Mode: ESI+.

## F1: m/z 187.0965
109.065:100 <C7H9O+>
81.070:32 <C6H9+>
123.080:32
169.086:22 <C9H13O3+>
111.044:16 <C6H7O2+>
127.075:16 <C7H11O2+>
169.043:14
141.091:13 <C8H13O2+>
174.022:11
119.975:8
95.086:8 <C7H11+>
151.075:8 <C9H11O2+>
88.022:8
129.055:7 <C6H9O3+>
Assignment: Ion formula C9H15O4+; adduct and structure open. Retention 111 s.

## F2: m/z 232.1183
169.086:100 <C9H13O3+>
197.081:86 <C10H13O4+>
215.092:57 <C10H15O5+>
151.075:38 <C9H11O2+>
179.070:34 <C10H11O3+>
137.060:12 <C8H9O2+>
123.081:10
111.081:10 <C7H11O+>
138.055:9
109.065:7 <C7H9O+>
112.076:7
155.071:6 <C8H11O3+>
113.060:6 <C6H9O2+>
96.081:5
Assignment: Ion formula C10H18NO5+; adduct and structure open. Retention 112 s.

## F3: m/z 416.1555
381.118:100 <C18H21O9+>
363.107:64 <C18H19O8+>
335.113:62 <C17H19O7+>
399.128:56 <C18H23O10+>
317.102:43 <C17H17O6+>
353.124:38 <C17H21O8+>
289.108:28 <C16H17O5+>
345.097:26 <C18H17O7+>
363.145:25
307.118:23 <C16H19O6+>
381.080:21
317.139:21
103.039:21 <C4H7O3+>
114.092:21
Assignment: Ion formula C18H26NO10+; adduct and structure open. Retention 112 s.

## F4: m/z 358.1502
323.113:100 <C16H19O7+>
341.123:96 <C16H21O8+>
114.091:92
305.102:57 <C16H17O6+>
277.107:49 <C15H17O5+>
295.118:41 <C15H19O6+>
259.097:34 <C15H15O4+>
323.076:33
358.155:27
341.086:26
295.082:22 <C14H15O7+>
231.102:20 <C14H15O3+>
287.091:17 <C16H15O5+>
249.113:17 <C14H17O4+>
Assignment: Ion formula C16H24NO8+; adduct and structure open. Retention 111 s.

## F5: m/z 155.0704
127.075:100 <C7H11O2+>
114.092:45
109.065:27 <C7H9O+>
95.049:23 <C6H7O+>
113.964:20
81.070:18 <C6H9+>
85.065:15 <C5H9O+>
155.070:12 <precursor>
95.086:11
131.974:9
97.065:6 <C6H9O+>
72.937:6
90.948:5
109.101:5
Assignment: Ion formula C8H11O3+; adduct and structure open. Retention 90 s.

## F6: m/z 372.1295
337.092:100 <C16H17O8+>
337.129:98
355.102:84 <C16H19O9+>
309.097:62 <C15H17O7+>
319.118:59
355.140:55
114.092:47
291.087:47 <C15H15O6+>
291.123:41
319.081:38 <C16H15O7+>
273.113:37
309.134:36
301.107:24
263.092:22 <C14H15O5+>
Assignment: Ion formula C16H22NO9+; adduct and structure open. Retention 94 s.

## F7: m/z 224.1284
224.128:100 <precursor>
165.055:34 <C9H9O3+>
93.070:21 <C7H9+>
121.065:15 <C8H9O+>
159.969:15
113.964:14
141.959:13
58.065:8 <C3H8N+>
206.081:7
79.054:7 <C6H7+>
60.081:6 <C3H10N+>
200.972:5
131.974:4
155.975:3
Assignment: Ion formula C12H18NO3+; adduct and structure open. Retention 97 s.

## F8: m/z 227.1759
114.092:100 <C6H12NO+>
227.176:60 <precursor>
167.070:15
100.112:14 <C6H14N+>
209.080:12
209.165:12 <C12H21N2O+>
181.086:11
123.081:11
163.075:7
169.086:7
96.081:7 <C6H10N+>
135.081:6 <C9H11O+>
121.101:6
109.065:5 <C7H9O+>
Assignment: Ion formula C12H23N2O2+; adduct and structure open. Retention 90 s.

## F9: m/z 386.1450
351.108:100 <C17H19O8+>
369.119:77 <C17H21O9+>
305.102:54 <C16H17O6+>
333.097:52 <C17H17O7+>
323.112:48 <C16H19O7+>
351.145:47
114.091:45
333.134:36
386.143:31 <precursor>
287.092:31 <C16H15O5+>
287.128:23
277.108:23 <C15H17O5+>
369.155:21
259.097:20 <C15H15O4+>
Assignment: Ion formula C17H24NO9+; adduct and structure open. Retention 96 s.

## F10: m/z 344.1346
309.097:100 <C15H17O7+>
327.108:97 <C15H19O8+>
309.133:51
281.102:50 <C14H17O6+>
114.092:48
89.060:47 <C4H9O2+>
263.092:45 <C14H15O5+>
291.087:39 <C15H15O6+>
291.123:39
344.134:37 <precursor>
327.145:35
133.086:32 <C6H13O3+>
327.200:27
217.086:25 <C13H13O3+>
Assignment: Ion formula C15H22NO8+; adduct and structure open. Retention 98 s.

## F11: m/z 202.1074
185.081:100 <C9H13O4+>
149.060:86 <C9H9O2+>
202.107:75 <precursor>
121.065:56 <C8H9O+>
167.070:37 <C9H11O3+>
85.029:20 <C4H5O2+>
139.075:19 <C8H11O2+>
107.049:15 <C7H7O+>
142.086:11 <C7H12NO2+>
160.016:11
98.060:9 <C5H8NO+>
79.054:8 <C6H7+>
167.107:8
83.049:8 <C5H7O+>
Assignment: Ion formula C9H16NO4+; adduct and structure open. Retention 113 s.

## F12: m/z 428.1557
393.117:100 <C19H21O9+>
411.129:60 <C19H23O10+>
375.108:52 <C19H19O8+>
347.113:46 <C18H19O7+>
365.123:37 <C18H21O8+>
329.102:27 <C18H17O6+>
114.091:26
301.108:25 <C17H17O5+>
319.117:23 <C17H19O6+>
329.139:21
393.157:20
357.096:20 <C19H17O7+>
375.146:19
273.113:16 <C16H17O4+>
Assignment: Ion formula C19H26NO10+; adduct and structure open. Retention 94 s.

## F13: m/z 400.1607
365.123:100 <C18H21O8+>
347.113:68 <C18H19O7+>
383.137:67
365.086:54
114.092:53
319.118:52 <C17H19O6+>
301.108:42 <C17H17O5+>
383.088:39
337.128:32 <C17H21O7+>
273.112:29 <C16H17O4+>
319.082:28 <C16H15O7+>
400.161:27 <precursor>
337.097:25
347.075:24
Assignment: Ion formula C18H26NO9+; adduct and structure open. Retention 98 s.

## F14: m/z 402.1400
367.102:100 <C17H19O9+>
321.097:59 <C16H17O7+>
367.140:49
349.091:47 <C17H17O8+>
385.109:46
339.108:45 <C16H19O8+>
349.129:44
114.092:40
321.134:32
303.087:27 <C16H15O6+>
331.118:25
275.092:23 <C15H15O5+>
293.102:22 <C15H17O6+>
303.123:21
Assignment: Ion formula C17H24NO10+; adduct and structure open. Retention 104 s.

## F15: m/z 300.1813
114.092:100
89.060:12 <C4H9O2+>
283.118:11
265.107:7
133.086:6 <C6H13O3+>
283.081:5
282.098:5
283.176:5
247.096:5
219.103:4 <C13H15O3+>
265.072:4
282.135:3
237.075:3
237.113:3
Assignment: Ion formula C15H26NO5+; adduct and structure open. Retention 103 s.

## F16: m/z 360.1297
325.092:100 <C15H17O8+>
325.129:65
297.097:63 <C14H17O7+>
343.103:54 <C15H19O9+>
279.087:53 <C14H15O6+>
307.118:51
307.082:48 <C15H15O7+>
114.091:42
343.140:35
279.123:34
261.112:26
251.092:21 <C13H15O5+>
261.076:20 <C14H13O5+>
297.134:20
Assignment: Ion formula C15H22NO9+; adduct and structure open. Retention 108 s.

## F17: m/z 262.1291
209.081:100 <C11H13O4+>
227.092:60 <C11H15O5+>
167.070:47 <C9H11O3+>
169.086:43 <C9H13O3+>
181.086:40 <C10H13O3+>
245.102:32 <C11H17O6+>
101.060:26 <C5H9O2+>
185.081:24 <C9H13O4+>
227.127:23
199.097:20 <C10H15O4+>
111.044:18 <C6H7O2+>
97.065:15 <C6H9O+>
109.065:14 <C7H9O+>
163.075:14 <C10H11O2+>
Assignment: Ion C11H20NO6+, likely [M+NH4]+ of C11H16O6; structure open. Retention 106 s.

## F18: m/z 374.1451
339.108:100 <C16H19O8+>
321.097:57 <C16H17O7+>
357.117:56 <C16H21O9+>
293.102:44 <C15H17O6+>
311.113:35 <C15H19O7+>
114.092:31
321.134:26
275.091:26 <C15H15O5+>
339.144:25
339.070:22
247.097:21 <C14H15O4+>
249.112:15 <C14H17O4+>
265.106:15 <C14H17O5+>
205.086:14 <C12H13O3+>
Assignment: Ion formula C16H24NO9+; adduct and structure open. Retention 107 s.

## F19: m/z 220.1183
167.070:100 <C9H11O3+>
139.075:84 <C8H11O2+>
185.081:36 <C9H13O4+>
97.065:24 <C6H9O+>
167.107:20
115.075:20 <C6H11O2+>
125.060:18 <C7H9O2+>
153.055:18 <C8H9O3+>
143.070:14 <C7H11O3+>
203.091:13 <C9H15O5+>
101.060:10 <C5H9O2+>
111.081:10 <C7H11O+>
157.086:10 <C8H13O3+>
185.117:9
Assignment: Ion formula C9H18NO5+; adduct and structure open. Retention 97 s.

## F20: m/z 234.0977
217.071:100 <C9H13O6+>
99.044:54 <C5H7O2+>
97.065:45 <C6H9O+>
199.096:39
127.039:33 <C6H7O3+>
157.086:25 <C8H13O3+>
55.018:23 <C3H3O+>
145.050:18 <C6H9O4+>
217.105:17
153.091:17
199.060:16 <C9H11O5+>
139.075:15 <C8H11O2+>
111.081:14 <C7H11O+>
71.049:13 <C4H7O+>
Assignment: Ion C9H16NO6+, likely [M+NH4]+ of C9H12O6; structure open. Retention 93 s.

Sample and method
Source given for the study: environmental samples
MS platform: Q Exactive
Setting: pier surface seawater
Material: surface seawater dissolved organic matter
Method: positive mode, MS2 DDA, Q Exactive
Extract: solid phase extraction (PPL)
Title: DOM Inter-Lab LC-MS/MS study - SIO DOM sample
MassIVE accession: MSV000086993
